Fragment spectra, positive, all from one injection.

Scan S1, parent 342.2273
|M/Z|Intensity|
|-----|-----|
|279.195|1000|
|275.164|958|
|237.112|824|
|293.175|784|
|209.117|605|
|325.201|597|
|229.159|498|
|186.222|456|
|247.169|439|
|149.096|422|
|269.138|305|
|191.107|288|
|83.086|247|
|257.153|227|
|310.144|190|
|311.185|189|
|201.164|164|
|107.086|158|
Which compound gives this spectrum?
The ion is C18H32NO5+. Confidence 1.00. Retention time: 10.0 min.
Peaks: 83.086 C6H11+; 107.086 C8H11+; 149.096 C10H13O+ loss of C8H19NO4; 186.222 C12H28N+ loss of C6H4O5; 201.164 C15H21+ loss of C3H11NO5; 209.117 C12H17O3+ loss of C6H15NO2; 229.159 C16H21O+ loss of C2H11NO4; 247.169 C16H23O2+ loss of C2H9NO3; 257.153 C17H21O2+ loss of CH11NO3; 269.138 C14H21O5+ loss of C4H11N; 275.164 C17H23O3+ loss of CH9NO2; 279.195 C17H27O3+ loss of CH5NO2; 293.175 C17H25O4+ loss of CH7NO; 311.185 C17H27O5+ loss of CH5N; 325.201 C18H29O5+ loss of NH3

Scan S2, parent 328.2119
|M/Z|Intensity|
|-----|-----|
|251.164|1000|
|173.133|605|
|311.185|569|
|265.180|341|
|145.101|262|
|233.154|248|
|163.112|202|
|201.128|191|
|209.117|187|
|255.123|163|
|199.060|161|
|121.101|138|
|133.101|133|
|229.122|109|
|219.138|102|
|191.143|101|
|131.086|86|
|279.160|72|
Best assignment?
C17H30NO5+; most likely C17H26O5 as [M+NH4]+. No structure assigned. Confidence 0.92. Retention time: 9.7 min.
Candidates for C17H26O5 [M+NH4]+, with the chance of each: COC(=O)C1(C)CCCC2(C)C3CC(=O)OC3(CO)CCC12: 6%; COC(=O)CC1C(=O)CCC2C(C)(C(=O)OC)CCCC12C: 4%; other: 90%
Peaks: 121.101 C9H13+; 131.086 C10H11+ loss of C7H19NO5; 133.101 C10H13+ loss of C7H17NO5; 145.101 C11H13+ loss of C6H17NO5; 163.112 C11H15O+ loss of C6H15NO4; 173.133 C13H17+ loss of C4H13NO5; 191.143 C13H19O+ loss of C4H11NO4; 199.060 C9H11O5+ loss of C8H19N; 201.128 C14H17O+ loss of C3H13NO4; 209.117 C12H17O3+ loss of C5H13NO2; 219.138 C14H19O2+ loss of C3H11NO3; 229.122 C15H17O2+ loss of C2H13NO3; 233.154 C15H21O2+ loss of C2H9NO3; 251.164 C15H23O3+ loss of C2H7NO2; 255.123 C13H19O5+ loss of C4H11N; 265.180 C16H25O3+ loss of CH5NO2; 279.160 C16H23O4+ loss of CH7NO; 311.185 C17H27O5+ loss of NH3

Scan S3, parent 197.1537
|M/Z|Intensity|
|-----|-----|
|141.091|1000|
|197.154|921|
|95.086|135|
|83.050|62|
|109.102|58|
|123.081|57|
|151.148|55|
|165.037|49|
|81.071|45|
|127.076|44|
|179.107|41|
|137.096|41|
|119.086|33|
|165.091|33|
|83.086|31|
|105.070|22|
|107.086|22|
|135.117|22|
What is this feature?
The ion is C12H21O2+. Confidence 1.00. Retention time: 10.0 min.
Peaks: 81.071 C6H9+ loss of C6H12O2; 83.050 C5H7O+ loss of C7H14O; 95.086 C7H11+ loss of C5H10O2; 109.102 C8H13+ loss of C4H8O2; 123.081 C8H11O+ loss of C4H10O; 127.076 C7H11O2+ loss of C5H10; 137.096 C9H13O+ loss of C3H8O; 141.091 C8H13O2+ loss of C4H8; 151.148 C11H19+ loss of CH2O2; 197.154 precursor

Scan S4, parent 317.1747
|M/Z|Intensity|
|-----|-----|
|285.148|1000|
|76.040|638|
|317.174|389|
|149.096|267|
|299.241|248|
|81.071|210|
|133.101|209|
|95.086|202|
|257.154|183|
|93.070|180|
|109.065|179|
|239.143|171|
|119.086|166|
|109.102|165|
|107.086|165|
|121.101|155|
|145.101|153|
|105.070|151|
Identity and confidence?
The ion is C19H25O4+. Confidence 0.99. Retention time: 10.1 min.
Peaks: 81.071 C6H9+; 93.070 C7H9+; 95.086 C7H11+; 105.070 C8H9+; 107.086 C8H11+; 109.065 C7H9O+; 109.102 C8H13+; 119.086 C9H11+ loss of C10H14O4; 121.101 C9H13+ loss of C10H12O4; 133.101 C10H13+ loss of C9H12O4; 145.101 C11H13+ loss of C8H12O4; 149.096 C10H13O+ loss of C9H12O3; 239.143 C17H19O+ loss of C2H6O3; 257.154 C17H21O2+ loss of C2H4O2; 285.148 C18H21O3+ loss of CH4O; 317.174 precursor

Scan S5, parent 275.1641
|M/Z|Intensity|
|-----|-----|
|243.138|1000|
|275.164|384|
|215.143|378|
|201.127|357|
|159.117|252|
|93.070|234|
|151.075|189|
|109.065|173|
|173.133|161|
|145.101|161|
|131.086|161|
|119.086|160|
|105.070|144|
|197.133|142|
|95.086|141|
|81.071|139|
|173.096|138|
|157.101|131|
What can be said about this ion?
The ion is C17H23O3+. Confidence 1.00. Co-elutes with S1, which gives this ion as a fragment: possibly formed in the source. Retention time: 10.0 min.
Peaks: 81.071 C6H9+ loss of C11H14O3; 93.070 C7H9+ loss of C10H14O3; 95.086 C7H11+ loss of C10H12O3; 105.070 C8H9+ loss of C9H14O3; 109.065 C7H9O+ loss of C10H14O2; 119.086 C9H11+ loss of C8H12O3; 131.086 C10H11+ loss of C7H12O3; 145.101 C11H13+ loss of C6H10O3; 151.075 C9H11O2+ loss of C8H12O; 157.101 C12H13+ loss of C5H10O3; 159.117 C12H15+ loss of C5H8O3; 173.096 C12H13O+ loss of C5H10O2; 173.133 C13H17+ loss of C4H6O3; 197.133 C15H17+ loss of C2H6O3; 201.127 C14H17O+ loss of C3H6O2; 215.143 C15H19O+ loss of C2H4O2; 243.138 C16H19O2+ loss of CH4O; 275.164 precursor

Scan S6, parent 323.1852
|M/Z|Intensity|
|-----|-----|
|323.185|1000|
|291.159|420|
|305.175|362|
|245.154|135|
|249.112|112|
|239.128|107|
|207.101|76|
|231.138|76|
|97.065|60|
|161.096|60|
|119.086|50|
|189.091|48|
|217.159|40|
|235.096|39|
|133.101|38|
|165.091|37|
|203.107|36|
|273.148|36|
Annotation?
The ion is C18H27O5+. Confidence 1.00. Retention time: 10.0 min.
Peaks: 97.065 C6H9O+; 119.086 C9H11+; 133.101 C10H13+ loss of C8H14O5; 161.096 C11H13O+ loss of C7H14O4; 165.091 C10H13O2+ loss of C8H14O3; 189.091 C12H13O2+ loss of C6H14O3; 203.107 C13H15O2+ loss of C5H12O3; 207.101 C12H15O3+ loss of C6H12O2; 217.159 C15H21O+ loss of C3H6O4; 231.138 C15H19O2+ loss of C3H8O3; 235.096 C13H15O4+ loss of C5H12O; 239.128 C13H19O4+ loss of C5H8O; 245.154 C16H21O2+ loss of C2H6O3; 249.112 C14H17O4+ loss of C4H10O; 273.148 C17H21O3+ loss of CH6O2; 291.159 C17H23O4+ loss of CH4O; 305.175 C18H25O4+ loss of H2O; 323.185 precursor

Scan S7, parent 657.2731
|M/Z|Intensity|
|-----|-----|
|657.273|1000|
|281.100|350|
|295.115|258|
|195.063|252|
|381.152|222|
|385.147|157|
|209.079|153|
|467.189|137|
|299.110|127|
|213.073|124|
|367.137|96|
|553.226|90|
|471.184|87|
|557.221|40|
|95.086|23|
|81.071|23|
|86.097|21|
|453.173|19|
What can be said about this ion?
C29H46NaO15+; most likely C29H46O15 as [M+Na]+. No structure assigned. Confidence 0.98. Retention time: 9.6 min.
Candidates for C29H46O15 [M+Na]+, with the chance of each: COC(=O)CC(C)OC(=O)CC(C)OC(=O)CC(C)OC(=O)CC(C)OC(=O)CC(C)OC(=O)CC(C)OC(=O)CC(C)O (in silico): 18%; other: 82%
Peaks: 81.071 C6H9+; 95.086 C7H11+; 195.063 C8H12NaO4+; 209.079 C9H14NaO4+; 213.073 C8H14NaO5+; 281.100 C12H18NaO6+; 295.115 C13H20NaO6+; 299.110 C12H20NaO7+; 367.137 C16H24NaO8+; 381.152 C17H26NaO8+; 385.147 C16H26NaO9+; 453.173 C20H30NaO10+; 467.189 C21H32NaO10+ loss of C8H14O5; 471.184 C20H32NaO11+ loss of C9H14O4; 553.226 C25H38NaO12+ loss of C4H8O3; 557.221 C24H38NaO13+ loss of C5H8O2; 657.273 precursor

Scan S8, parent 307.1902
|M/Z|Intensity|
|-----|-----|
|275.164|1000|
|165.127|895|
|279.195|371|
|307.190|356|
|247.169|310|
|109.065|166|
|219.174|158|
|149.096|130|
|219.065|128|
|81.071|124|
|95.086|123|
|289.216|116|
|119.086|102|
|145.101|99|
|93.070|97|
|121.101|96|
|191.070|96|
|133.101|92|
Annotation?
The ion is C18H27O4+. Confidence 0.99. Retention time: 10.1 min.
Peaks: 81.071 C6H9+; 93.070 C7H9+; 95.086 C7H11+; 109.065 C7H9O+ loss of C11H18O3; 119.086 C9H11+ loss of C9H16O4; 121.101 C9H13+ loss of C9H14O4; 133.101 C10H13+ loss of C8H14O4; 145.101 C11H13+ loss of C7H14O4; 149.096 C10H13O+ loss of C8H14O3; 165.127 C11H17O+ loss of C7H10O3; 191.070 C11H11O3+ loss of C7H16O; 219.174 C15H23O+ loss of C3H4O3; 247.169 C16H23O2+ loss of C2H4O2; 275.164 C17H23O3+ loss of CH4O; 279.195 C17H27O3+ loss of CO; 307.190 precursor

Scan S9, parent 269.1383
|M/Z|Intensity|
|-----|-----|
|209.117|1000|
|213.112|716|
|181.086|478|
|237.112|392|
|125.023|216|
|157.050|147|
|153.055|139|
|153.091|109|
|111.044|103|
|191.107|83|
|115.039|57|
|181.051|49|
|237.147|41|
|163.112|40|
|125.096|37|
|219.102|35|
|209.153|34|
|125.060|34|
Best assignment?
The ion is C14H21O5+. Confidence 0.99. Retention time: 10.0 min.
Peaks: 111.044 C6H7O2+ loss of C8H14O3; 115.039 C5H7O3+ loss of C9H14O2; 125.023 C6H5O3+ loss of C8H16O2; 153.055 C8H9O3+ loss of C6H12O2; 153.091 C9H13O2+ loss of C5H8O3; 157.050 C7H9O4+ loss of C7H12O; 181.086 C10H13O3+ loss of C4H8O2; 191.107 C12H15O2+ loss of C2H6O3; 209.117 C12H17O3+ loss of C2H4O2; 213.112 C11H17O4+ loss of C3H4O; 237.112 C13H17O4+ loss of CH4O

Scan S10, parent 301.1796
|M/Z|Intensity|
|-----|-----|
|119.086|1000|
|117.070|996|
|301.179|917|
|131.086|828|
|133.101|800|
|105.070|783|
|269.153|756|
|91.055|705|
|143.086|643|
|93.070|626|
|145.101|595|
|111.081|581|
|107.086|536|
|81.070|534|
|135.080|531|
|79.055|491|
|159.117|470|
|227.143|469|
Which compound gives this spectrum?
The ion is C19H25O3+. Confidence 1.00. Retention time: 10.1 min.
Peaks: 79.055 C6H7+; 81.070 C6H9+; 91.055 C7H7+; 93.070 C7H9+; 105.070 C8H9+ loss of C11H16O3; 107.086 C8H11+ loss of C11H14O3; 111.081 C7H11O+ loss of C12H14O2; 117.070 C9H9+ loss of C10H16O3; 119.086 C9H11+ loss of C10H14O3; 131.086 C10H11+ loss of C9H14O3; 133.101 C10H13+ loss of C9H12O3; 135.080 C9H11O+ loss of C10H14O2; 143.086 C11H11+ loss of C8H14O3; 145.101 C11H13+ loss of C8H12O3; 159.117 C12H15+ loss of C7H10O3; 227.143 C16H19O+ loss of C3H6O2; 269.153 C18H21O2+ loss of CH4O; 301.179 precursor

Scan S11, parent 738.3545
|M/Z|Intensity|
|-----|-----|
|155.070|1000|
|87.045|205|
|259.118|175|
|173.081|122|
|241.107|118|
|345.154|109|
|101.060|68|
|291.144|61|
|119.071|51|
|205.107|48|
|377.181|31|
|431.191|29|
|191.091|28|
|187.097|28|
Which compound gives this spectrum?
C33H56NO17+; most likely C33H52O17 as [M+NH4]+. No structure assigned. Likely class: Carboxylic acids and derivatives. Confidence 0.97. Retention time: 9.9 min.
Candidates for C33H52O17 [M+NH4]+, with the chance of each: COC(=O)CC(C)OC(=O)CC(C)OC(=O)CC(C)OC(=O)CC(C)OC(=O)CC(C)OC(=O)CC(C)OC(=O)CC(C)OC(=O)CC(C)O (in silico): 19%; other: 81%
Peaks: 87.045 C4H7O2+; 101.060 C5H9O2+; 119.071 C5H11O3+; 155.070 C8H11O3+; 173.081 C8H13O4+; 205.107 C9H17O5+; 241.107 C12H17O5+; 259.118 C12H19O6+; 291.144 C13H23O7+; 345.154 C16H25O8+

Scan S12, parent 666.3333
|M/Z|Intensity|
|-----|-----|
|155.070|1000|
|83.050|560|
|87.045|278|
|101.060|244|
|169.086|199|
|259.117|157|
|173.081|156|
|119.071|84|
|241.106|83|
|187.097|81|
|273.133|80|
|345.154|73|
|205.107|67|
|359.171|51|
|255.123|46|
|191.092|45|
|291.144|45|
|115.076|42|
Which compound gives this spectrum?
C30H52NO15+; most likely C30H48O15 as [M+NH4]+. No structure assigned. Likely class: Carboxylic acids and derivatives. Confidence 0.97. Retention time: 9.8 min.
Peaks: 83.050 C5H7O+; 87.045 C4H7O2+; 101.060 C5H9O2+; 115.076 C6H11O2+; 119.071 C5H11O3+; 155.070 C8H11O3+; 169.086 C9H13O3+; 173.081 C8H13O4+; 187.097 C9H15O4+; 191.092 C8H15O5+; 205.107 C9H17O5+; 241.106 C12H17O5+; 255.123 C13H19O5+; 259.117 C12H19O6+; 273.133 C13H21O6+; 291.144 C13H23O7+; 345.154 C16H25O8+; 359.171 C17H27O8+

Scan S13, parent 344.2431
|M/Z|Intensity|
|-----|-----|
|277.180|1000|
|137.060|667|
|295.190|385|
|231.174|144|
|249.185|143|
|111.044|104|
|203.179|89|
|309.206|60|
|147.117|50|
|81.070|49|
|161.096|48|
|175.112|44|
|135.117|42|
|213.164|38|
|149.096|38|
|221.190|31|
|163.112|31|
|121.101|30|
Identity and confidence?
The ion is C18H34NO5+. Confidence 1.00. Retention time: 10.0 min.
Peaks: 81.070 C6H9+; 111.044 C6H7O2+; 135.117 C10H15+; 137.060 C8H9O2+; 147.117 C11H15+ loss of C7H19NO5; 161.096 C11H13O+ loss of C7H21NO4; 175.112 C12H15O+ loss of C6H19NO4; 203.179 C15H23+ loss of C3H11NO5; 231.174 C16H23O+ loss of C2H11NO4; 249.185 C16H25O2+ loss of C2H9NO3; 277.180 C17H25O3+ loss of CH9NO2; 295.190 C17H27O4+ loss of CH7NO; 309.206 C18H29O4+ loss of H2O + NH3

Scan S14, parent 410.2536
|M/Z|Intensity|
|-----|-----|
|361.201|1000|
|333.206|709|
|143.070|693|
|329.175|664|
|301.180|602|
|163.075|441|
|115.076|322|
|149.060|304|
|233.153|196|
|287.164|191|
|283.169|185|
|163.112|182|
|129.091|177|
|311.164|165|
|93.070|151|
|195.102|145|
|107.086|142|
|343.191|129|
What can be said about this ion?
C22H36NO6+; most likely C22H32O6 as [M+NH4]+. No structure assigned. Confidence 0.98. Retention time: 9.7 min.
Peaks: 93.070 C7H9+; 107.086 C8H11+; 115.076 C6H11O2+; 129.091 C7H13O2+; 143.070 C7H11O3+; 149.060 C9H9O2+; 163.075 C10H11O2+; 163.112 C11H15O+; 195.102 C11H15O3+; 233.153 C15H21O2+ loss of C7H15NO4; 283.169 C19H23O2+ loss of C3H13NO4; 301.180 C19H25O3+ loss of C3H11NO3; 311.164 C20H23O3+ loss of C2H13NO3; 329.175 C20H25O4+ loss of C2H11NO2; 333.206 C20H29O4+ loss of C2H7NO2; 343.191 C21H27O4+ loss of CH9NO2; 361.201 C21H29O5+ loss of CH7NO

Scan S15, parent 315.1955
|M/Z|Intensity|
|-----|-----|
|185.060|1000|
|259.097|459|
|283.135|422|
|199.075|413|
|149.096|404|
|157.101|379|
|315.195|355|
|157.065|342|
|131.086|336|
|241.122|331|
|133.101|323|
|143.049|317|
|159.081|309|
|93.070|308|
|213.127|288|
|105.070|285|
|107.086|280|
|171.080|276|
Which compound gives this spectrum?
The ion is C20H27O3+. Confidence 0.99. Retention time: 9.9 min.
Peaks: 93.070 C7H9+; 105.070 C8H9+; 107.086 C8H11+; 131.086 C10H11+ loss of C10H16O3; 133.101 C10H13+ loss of C10H14O3; 143.049 C10H7O+ loss of C10H20O2; 149.096 C10H13O+ loss of C10H14O2; 157.065 C11H9O+ loss of C9H18O2; 157.101 C12H13+ loss of C8H14O3; 159.081 C11H11O+ loss of C9H16O2; 171.080 C12H11O+ loss of C8H16O2; 185.060 C12H9O2+ loss of C8H18O; 199.075 C13H11O2+ loss of C7H16O; 213.127 C15H17O+ loss of C5H10O2; 241.122 C16H17O2+ loss of C4H10O; 315.195 precursor

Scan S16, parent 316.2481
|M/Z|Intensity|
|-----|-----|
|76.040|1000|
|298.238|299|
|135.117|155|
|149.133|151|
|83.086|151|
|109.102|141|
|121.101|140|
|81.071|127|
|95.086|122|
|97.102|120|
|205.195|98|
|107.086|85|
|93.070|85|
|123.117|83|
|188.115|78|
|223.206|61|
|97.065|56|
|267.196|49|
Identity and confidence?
The ion is C17H34NO4+. Likely class: Carboxylic acids and derivatives. Confidence 1.00. Retention time: 10.1 min.
Peaks: 76.040 C2H6NO2+; 81.071 C6H9+; 83.086 C6H11+; 93.070 C7H9+; 95.086 C7H11+; 97.065 C6H9O+; 97.102 C7H13+; 107.086 C8H11+; 109.102 C8H13+; 121.101 C9H13+ loss of C8H21NO4; 123.117 C9H15+ loss of C8H19NO4; 135.117 C10H15+ loss of C7H19NO4; 149.133 C11H17+ loss of C6H17NO4; 205.195 C15H25+ loss of C2H9NO4; 223.206 C15H27O+ loss of C2H7NO3; 267.196 C16H27O3+ loss of CH7NO; 298.238 C17H32NO3+ loss of H2O

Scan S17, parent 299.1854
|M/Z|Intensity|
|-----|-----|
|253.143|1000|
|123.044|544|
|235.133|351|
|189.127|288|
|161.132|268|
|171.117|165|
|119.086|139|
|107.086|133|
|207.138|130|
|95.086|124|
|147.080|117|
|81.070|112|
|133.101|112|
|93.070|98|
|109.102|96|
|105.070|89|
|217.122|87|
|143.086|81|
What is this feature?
C16H27O5+; most likely C16H26O5 as [M+H]+. No structure assigned. Confidence 0.83. Retention time: 9.9 min.
Peaks: 81.070 C6H9+; 93.070 C7H9+; 95.086 C7H11+; 105.070 C8H9+ loss of C8H18O5; 107.086 C8H11+ loss of C8H16O5; 109.102 C8H13+ loss of C8H14O5; 119.086 C9H11+ loss of C7H16O5; 123.044 C7H7O2+ loss of C9H20O3; 133.101 C10H13+ loss of C6H14O5; 143.086 C11H11+ loss of C5H16O5; 147.080 C10H11O+ loss of C6H16O4; 161.132 C12H17+ loss of C4H10O5; 171.117 C13H15+ loss of C3H12O5; 189.127 C13H17O+ loss of C3H10O4; 207.138 C13H19O2+ loss of C3H8O3; 217.122 C14H17O2+ loss of C2H10O3; 235.133 C14H19O3+ loss of C2H8O2; 253.143 C14H21O4+ loss of C2H6O

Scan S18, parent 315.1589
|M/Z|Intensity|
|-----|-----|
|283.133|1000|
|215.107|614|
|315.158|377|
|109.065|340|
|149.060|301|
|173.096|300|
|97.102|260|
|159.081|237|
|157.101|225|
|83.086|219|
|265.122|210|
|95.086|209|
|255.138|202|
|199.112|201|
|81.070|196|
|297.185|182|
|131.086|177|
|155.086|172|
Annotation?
The ion is C19H23O4+. Confidence 0.99. Retention time: 10.0 min.
Peaks: 81.070 C6H9+; 83.086 C6H11+; 95.086 C7H11+; 97.102 C7H13+; 109.065 C7H9O+; 131.086 C10H11+ loss of C9H12O4; 149.060 C9H9O2+ loss of C10H14O2; 155.086 C12H11+ loss of C7H12O4; 157.101 C12H13+ loss of C7H10O4; 159.081 C11H11O+ loss of C8H12O3; 173.096 C12H13O+ loss of C7H10O3; 199.112 C14H15O+ loss of C5H8O3; 215.107 C14H15O2+ loss of C5H8O2; 255.138 C17H19O2+ loss of C2H4O2; 265.122 C18H17O2+ loss of CH6O2; 283.133 C18H19O3+ loss of CH4O; 315.158 precursor

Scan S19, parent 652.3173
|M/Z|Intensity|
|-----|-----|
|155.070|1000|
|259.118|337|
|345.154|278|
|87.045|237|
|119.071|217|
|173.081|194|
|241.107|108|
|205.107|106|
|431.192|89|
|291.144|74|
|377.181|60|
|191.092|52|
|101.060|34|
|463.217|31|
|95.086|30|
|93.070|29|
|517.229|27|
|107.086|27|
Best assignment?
C29H50NO15+; most likely C29H46O15 as [M+NH4]+. No structure assigned. Confidence 0.91. Retention time: 9.7 min.
Candidates for C29H46O15 [M+NH4]+, with the chance of each: COC(=O)CC(C)OC(=O)CC(C)OC(=O)CC(C)OC(=O)CC(C)OC(=O)CC(C)OC(=O)CC(C)OC(=O)CC(C)O (in silico): 15%; other: 85%
Peaks: 87.045 C4H7O2+; 119.071 C5H11O3+; 155.070 C8H11O3+; 173.081 C8H13O4+; 191.092 C8H15O5+; 205.107 C9H17O5+; 241.107 C12H17O5+; 259.118 C12H19O6+; 291.144 C13H23O7+; 345.154 C16H25O8+; 377.181 C17H29O9+; 431.192 C20H31O10+

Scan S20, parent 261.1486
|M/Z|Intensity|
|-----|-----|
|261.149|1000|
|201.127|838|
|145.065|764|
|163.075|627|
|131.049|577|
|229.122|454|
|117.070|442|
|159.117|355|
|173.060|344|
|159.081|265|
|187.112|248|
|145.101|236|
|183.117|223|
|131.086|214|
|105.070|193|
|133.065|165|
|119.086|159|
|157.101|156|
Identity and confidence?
The ion is C16H21O3+. Confidence 1.00. Retention time: 9.8 min.
Peaks: 105.070 C8H9+ loss of C8H12O3; 117.070 C9H9+ loss of C7H12O3; 119.086 C9H11+ loss of C7H10O3; 131.049 C9H7O+ loss of C7H14O2; 131.086 C10H11+ loss of C6H10O3; 133.065 C9H9O+ loss of C7H12O2; 145.065 C10H9O+ loss of C6H12O2; 145.101 C11H13+ loss of C5H8O3; 157.101 C12H13+ loss of C4H8O3; 159.081 C11H11O+ loss of C5H10O2; 159.117 C12H15+ loss of C4H6O3; 163.075 C10H11O2+ loss of C6H10O; 173.060 C11H9O2+ loss of C5H12O; 183.117 C14H15+ loss of C2H6O3; 187.112 C13H15O+ loss of C3H6O2; 201.127 C14H17O+ loss of C2H4O2; 229.122 C15H17O2+ loss of CH4O; 261.149 precursor

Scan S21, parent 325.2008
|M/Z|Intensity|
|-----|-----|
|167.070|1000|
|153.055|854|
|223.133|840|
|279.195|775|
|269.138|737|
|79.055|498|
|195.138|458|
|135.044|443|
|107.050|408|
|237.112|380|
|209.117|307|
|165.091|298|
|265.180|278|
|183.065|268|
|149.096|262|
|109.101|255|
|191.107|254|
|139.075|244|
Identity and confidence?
The ion is C18H29O5+. Confidence 0.99. Retention time: 9.8 min.
Peaks: 79.055 C6H7+; 107.050 C7H7O+; 109.101 C8H13+; 135.044 C8H7O2+ loss of C10H22O3; 139.075 C8H11O2+ loss of C10H18O3; 149.096 C10H13O+ loss of C8H16O4; 153.055 C8H9O3+ loss of C10H20O2; 165.091 C10H13O2+ loss of C8H16O3; 167.070 C9H11O3+ loss of C9H18O2; 183.065 C9H11O4+ loss of C9H18O; 191.107 C12H15O2+ loss of C6H14O3; 195.138 C12H19O2+ loss of C6H10O3; 209.117 C12H17O3+ loss of C6H12O2; 223.133 C13H19O3+ loss of C5H10O2; 237.112 C13H17O4+ loss of C5H12O; 265.180 C16H25O3+ loss of C2H4O2; 269.138 C14H21O5+ loss of C4H8; 279.195 C17H27O3+ loss of CH2O2

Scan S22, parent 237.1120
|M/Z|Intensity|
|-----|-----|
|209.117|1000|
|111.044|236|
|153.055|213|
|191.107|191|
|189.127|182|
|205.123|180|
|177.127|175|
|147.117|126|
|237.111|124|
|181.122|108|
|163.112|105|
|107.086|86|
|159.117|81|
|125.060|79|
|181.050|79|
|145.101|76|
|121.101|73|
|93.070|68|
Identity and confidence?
The ion is C13H17O4+. Confidence 0.99. Retention time: 10.0 min.
Peaks: 93.070 C7H9+ loss of C6H8O4; 107.086 C8H11+ loss of C5H6O4; 111.044 C6H7O2+ loss of C7H10O2; 121.101 C9H13+ loss of C4H4O4; 125.060 C7H9O2+ loss of C6H8O2; 145.101 C11H13+ loss of C2H4O4; 147.117 C11H15+ loss of C2H2O4; 153.055 C8H9O3+ loss of C5H8O; 159.117 C12H15+ loss of CH2O4; 163.112 C11H15O+ loss of C2H2O3; 181.050 C9H9O4+ loss of C4H8; 181.122 C11H17O2+ loss of C2O2; 191.107 C12H15O2+ loss of CH2O2; 209.117 C12H17O3+ loss of CO; 237.111 precursor

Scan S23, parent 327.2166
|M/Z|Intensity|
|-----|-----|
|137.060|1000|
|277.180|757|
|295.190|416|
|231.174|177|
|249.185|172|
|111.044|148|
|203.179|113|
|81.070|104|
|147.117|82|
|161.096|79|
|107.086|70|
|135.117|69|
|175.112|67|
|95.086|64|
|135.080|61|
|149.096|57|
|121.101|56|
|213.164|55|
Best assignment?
The ion is C18H31O5+. Confidence 0.98. Retention time: 10.0 min.
Peaks: 81.070 C6H9+; 95.086 C7H11+; 107.086 C8H11+; 111.044 C6H7O2+; 121.101 C9H13+; 135.080 C9H11O+ loss of C9H20O4; 135.117 C10H15+ loss of C8H16O5; 137.060 C8H9O2+ loss of C10H22O3; 147.117 C11H15+ loss of C7H16O5; 149.096 C10H13O+ loss of C8H18O4; 161.096 C11H13O+ loss of C7H18O4; 175.112 C12H15O+ loss of C6H16O4; 203.179 C15H23+ loss of C3H8O5; 213.164 C16H21+ loss of C2H10O5; 231.174 C16H23O+ loss of C2H8O4; 249.185 C16H25O2+ loss of C2H6O3; 277.180 C17H25O3+ loss of CH6O2; 295.190 C17H27O4+ loss of CH4O

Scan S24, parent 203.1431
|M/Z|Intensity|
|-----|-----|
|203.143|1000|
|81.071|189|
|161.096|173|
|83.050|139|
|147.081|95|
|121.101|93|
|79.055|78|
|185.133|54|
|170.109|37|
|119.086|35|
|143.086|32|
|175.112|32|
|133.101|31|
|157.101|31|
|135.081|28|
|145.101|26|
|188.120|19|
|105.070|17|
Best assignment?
The ion is C14H19O+. Confidence 1.00. Retention time: 9.8 min.
Peaks: 79.055 C6H7+ loss of C8H12O; 81.071 C6H9+ loss of C8H10O; 83.050 C5H7O+ loss of C9H12; 105.070 C8H9+ loss of C6H10O; 119.086 C9H11+ loss of C5H8O; 121.101 C9H13+ loss of C5H6O; 133.101 C10H13+ loss of C4H6O; 135.081 C9H11O+ loss of C5H8; 143.086 C11H11+ loss of C3H8O; 145.101 C11H13+ loss of C3H6O; 147.081 C10H11O+ loss of C4H8; 157.101 C12H13+ loss of C2H6O; 161.096 C11H13O+ loss of C3H6; 170.109 C13H14+•; 175.112 C12H15O+ loss of C2H4; 185.133 C14H17+ loss of H2O; 188.120 C13H16O+•; 203.143 precursor

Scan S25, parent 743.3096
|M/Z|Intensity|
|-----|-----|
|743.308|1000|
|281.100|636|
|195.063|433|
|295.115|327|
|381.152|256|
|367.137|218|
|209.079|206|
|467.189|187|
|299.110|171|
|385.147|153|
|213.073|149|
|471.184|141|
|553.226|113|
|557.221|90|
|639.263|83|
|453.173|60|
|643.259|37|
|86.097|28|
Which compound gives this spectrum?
C33H52NaO17+; most likely C33H52O17 as [M+Na]+. No structure assigned. Likely class: Carboxylic acids and derivatives. Confidence 0.97. Retention time: 9.9 min.
Candidates for C33H52O17 [M+Na]+, with the chance of each: COC(=O)CC(C)OC(=O)CC(C)OC(=O)CC(C)OC(=O)CC(C)OC(=O)CC(C)OC(=O)CC(C)OC(=O)CC(C)OC(=O)CC(C)O (in silico): 16%; other: 84%
Peaks: 195.063 C8H12NaO4+; 209.079 C9H14NaO4+; 213.073 C8H14NaO5+; 281.100 C12H18NaO6+; 295.115 C13H20NaO6+; 299.110 C12H20NaO7+; 367.137 C16H24NaO8+; 381.152 C17H26NaO8+; 385.147 C16H26NaO9+; 453.173 C20H30NaO10+; 467.189 C21H32NaO10+; 471.184 C20H32NaO11+; 553.226 C25H38NaO12+ loss of C8H14O5; 557.221 C24H38NaO13+ loss of C9H14O4; 743.308 precursor

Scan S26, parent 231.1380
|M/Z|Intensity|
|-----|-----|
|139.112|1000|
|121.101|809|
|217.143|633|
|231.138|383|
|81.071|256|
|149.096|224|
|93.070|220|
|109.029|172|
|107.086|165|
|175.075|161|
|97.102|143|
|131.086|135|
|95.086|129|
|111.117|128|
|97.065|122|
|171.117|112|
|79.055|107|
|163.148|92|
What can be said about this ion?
The ion is C15H19O2+. Confidence 1.00. Retention time: 9.8 min.
Peaks: 79.055 C6H7+ loss of C9H12O2; 81.071 C6H9+ loss of C9H10O2; 93.070 C7H9+ loss of C8H10O2; 95.086 C7H11+ loss of C8H8O2; 97.065 C6H9O+ loss of C9H10O; 97.102 C7H13+ loss of C8H6O2; 107.086 C8H11+ loss of C7H8O2; 109.029 C6H5O2+ loss of C9H14; 111.117 C8H15+ loss of C7H4O2; 121.101 C9H13+ loss of C6H6O2; 131.086 C10H11+ loss of C5H8O2; 139.112 C9H15O+ loss of C6H4O; 149.096 C10H13O+ loss of C5H6O; 171.117 C13H15+ loss of C2H4O2; 175.075 C11H11O2+ loss of C4H8; 231.138 precursor

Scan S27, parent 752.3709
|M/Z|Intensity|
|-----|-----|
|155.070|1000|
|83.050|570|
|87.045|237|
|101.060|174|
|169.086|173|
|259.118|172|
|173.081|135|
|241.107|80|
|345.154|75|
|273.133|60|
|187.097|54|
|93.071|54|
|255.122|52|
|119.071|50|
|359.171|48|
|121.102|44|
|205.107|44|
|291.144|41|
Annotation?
C34H58NO17+; most likely C34H54O17 as [M+NH4]+. No structure assigned. Likely class: Carboxylic acids and derivatives. Confidence 0.92. Retention time: 10.0 min.
Candidates for C34H54O17 [M+NH4]+, with the chance of each: CCOC(=O)CC(C)OC(=O)CC(C)OC(=O)CC(C)OC(=O)CC(C)OC(=O)CC(C)OC(=O)CC(C)OC(=O)CC(C)OC(=O)CC(C)O (in silico): 10%; other: 90%
Peaks: 83.050 C5H7O+; 87.045 C4H7O2+; 93.071 C7H9+; 101.060 C5H9O2+; 119.071 C5H11O3+; 121.102 C9H13+; 155.070 C8H11O3+; 169.086 C9H13O3+; 173.081 C8H13O4+; 187.097 C9H15O4+; 205.107 C9H17O5+; 241.107 C12H17O5+; 255.122 C13H19O5+; 259.118 C12H19O6+; 273.133 C13H21O6+; 291.144 C13H23O7+; 345.154 C16H25O8+; 359.171 C17H27O8+

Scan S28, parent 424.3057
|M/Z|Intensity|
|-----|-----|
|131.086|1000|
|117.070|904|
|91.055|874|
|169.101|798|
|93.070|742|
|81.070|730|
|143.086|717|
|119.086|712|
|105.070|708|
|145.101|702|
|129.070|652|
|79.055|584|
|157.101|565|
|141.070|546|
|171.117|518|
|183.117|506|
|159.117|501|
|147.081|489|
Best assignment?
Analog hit: cholic acid | CC(CCC(=O)O)C1CCC2C3C(O)CC4CC(O)CCC4(C)C3CC(O)C12C | [M+NH4]+ | delta -2.0157 | -H2. (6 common, 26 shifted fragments) Likely C24H38O5, observed as [M+NH4]+. The link is tentative. Retention time: 10.1 min.
Peaks: 79.055 C6H7+; 81.070 C6H9+; 91.055 C7H7+; 93.070 C7H9+; 105.070 C8H9+; 117.070 C9H9+; 119.086 C9H11+; 129.070 C10H9+; 131.086 C10H11+; 141.070 C11H9+; 143.086 C11H11+; 145.101 C11H13+; 147.081 C10H11O+; 157.101 C12H13+; 159.117 C12H15+; 169.101 C13H13+; 171.117 C13H15+; 183.117 C14H15+

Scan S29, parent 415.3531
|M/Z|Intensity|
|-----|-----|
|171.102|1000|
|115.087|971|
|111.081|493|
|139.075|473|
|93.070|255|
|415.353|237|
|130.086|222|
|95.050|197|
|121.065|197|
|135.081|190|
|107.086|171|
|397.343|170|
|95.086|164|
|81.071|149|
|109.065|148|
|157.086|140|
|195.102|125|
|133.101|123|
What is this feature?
The ion is C23H47N2O4+. Confidence 0.91. Retention time: 10.0 min.
Peaks: 81.071 C6H9+; 93.070 C7H9+; 95.050 C6H7O+; 95.086 C7H11+; 107.086 C8H11+; 109.065 C7H9O+; 111.081 C7H11O+; 115.087 C5H11N2O+; 121.065 C8H9O+; 130.086 C6H12NO2+; 133.101 C10H13+; 135.081 C9H11O+; 139.075 C8H11O2+; 157.086 C8H13O3+; 171.102 C9H15O3+; 195.102 C11H15O3+; 397.343 C23H45N2O3+ loss of H2O; 415.353 precursor

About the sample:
Species named by the depositors: Lingulodinium
Mass spectrometer: Q Exactive
Preparation in this study: PPL solid-phase extraction of seawater DOM and sea spray aerosol samples; untargeted LC-MS/MS on a Q Exactive in positive mode.
Sample metadata: setting: coastal pier, red tide bloom; material: seawater dissolved organic matter (PPL extracted); method: positive mode
Dataset: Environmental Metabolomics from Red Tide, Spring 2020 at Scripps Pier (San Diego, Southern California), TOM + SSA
